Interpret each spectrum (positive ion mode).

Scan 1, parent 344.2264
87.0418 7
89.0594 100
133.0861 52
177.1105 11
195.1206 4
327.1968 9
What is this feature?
heptaethylene glycol, OCCOCCOCCOCCOCCOCCOCCO; C14H30O8, [M+NH4]+. No standard was run. Class: Organooxygen compounds. Elutes at 7.0 min.
Chance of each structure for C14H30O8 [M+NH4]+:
  heptaethylene glycol, OCCOCCOCCOCCOCCOCCOCCO 0.94
  not listed 0.06

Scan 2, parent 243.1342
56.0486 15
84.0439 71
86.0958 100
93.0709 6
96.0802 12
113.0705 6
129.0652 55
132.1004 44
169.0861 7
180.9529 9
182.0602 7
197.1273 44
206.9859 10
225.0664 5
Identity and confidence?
Peaks explained: 132.1004 C6H14NO2+, 129.0652 C5H9N2O2+, 86.0958 C5H12N+, 84.0439 C4H6NO+. Likely formula C11H18N2O4 ([M+H]+, ion C11H19N2O4+). Class: Carboxylic acids and derivatives. Elutes at 7.3 min.
Chance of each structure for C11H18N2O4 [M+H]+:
  3-(5-butan-2-yl-3,6-dioxopiperazin-2-yl)propanoic acid, CCC(C)C1NC(=O)C(CCC(=O)O)NC1=O 0.07
  PyroglutamylIsoleucine, CCC(C)C(NC(=O)C1CCC(=O)N1)C(=O)O 0.06
  Pyroglutamylleucine, CC(C)CC(NC(=O)C1CCC(=O)N1)C(=O)O 0.05
  not listed 0.82

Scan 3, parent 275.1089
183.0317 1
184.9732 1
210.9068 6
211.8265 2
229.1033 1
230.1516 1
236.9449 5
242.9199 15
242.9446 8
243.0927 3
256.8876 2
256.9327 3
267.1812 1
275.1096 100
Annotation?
Not annotated. Elutes at 6.1 min.

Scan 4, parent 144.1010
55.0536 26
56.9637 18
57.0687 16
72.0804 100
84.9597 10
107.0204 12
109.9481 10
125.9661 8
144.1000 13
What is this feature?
Peaks explained: 72.0804 C4H10N+, 57.0687 C4H9+, 55.0536 C4H7+. The ion is C7H14NO2+. Elutes at 7.1 min.

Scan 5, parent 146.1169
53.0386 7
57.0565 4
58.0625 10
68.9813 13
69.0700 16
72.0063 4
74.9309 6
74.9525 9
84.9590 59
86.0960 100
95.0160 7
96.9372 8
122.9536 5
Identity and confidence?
Fragments: 86.0960 C5H12N+, 69.0700 C5H9+, 53.0386 C4H5+. The ion is C7H16NO2+. Class: Carboxylic acids and derivatives. Elutes at 5.0 min.

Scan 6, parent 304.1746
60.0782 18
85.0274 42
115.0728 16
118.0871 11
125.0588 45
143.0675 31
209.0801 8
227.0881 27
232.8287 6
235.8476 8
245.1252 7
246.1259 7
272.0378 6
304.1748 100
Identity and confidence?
acylcarnitine; CAR 7:1;O2; C14H25NO6; [M+H]+. Elutes at 5.1 min.

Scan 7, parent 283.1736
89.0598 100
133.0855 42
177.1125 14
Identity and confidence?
Fragment formulas: 133.0855 C6H13O3+, 89.0598 C4H9O2+. [M+H]+ of Hexaethylene glycol (C12H26O7); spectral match. OCCOCCOCCOCCOCCOCCO. Elutes at 6.3 min.

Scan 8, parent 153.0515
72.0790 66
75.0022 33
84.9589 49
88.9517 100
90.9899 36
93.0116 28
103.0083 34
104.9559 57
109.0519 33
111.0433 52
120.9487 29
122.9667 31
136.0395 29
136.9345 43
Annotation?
Not annotated. Elutes at 5.4 min.

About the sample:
Source: Mus musculus
Acquired on: 6545 Q-TOF LC/MS
Study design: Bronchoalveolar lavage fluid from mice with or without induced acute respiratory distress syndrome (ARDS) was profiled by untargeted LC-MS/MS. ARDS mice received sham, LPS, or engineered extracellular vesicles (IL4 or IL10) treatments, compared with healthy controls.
Treatment: no ARDS, untreated
Material: bronchoalveolar lavage fluid
Extract: chloroform-methanol-water (1:3:1)
Latitude and longitude as deposited: 40.00 N, 83.02 W
Health: healthy
Study: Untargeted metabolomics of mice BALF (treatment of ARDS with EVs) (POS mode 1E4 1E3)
Tags: BALF, Mouse, ARDS, lung inflammation, Extracellular vesicles
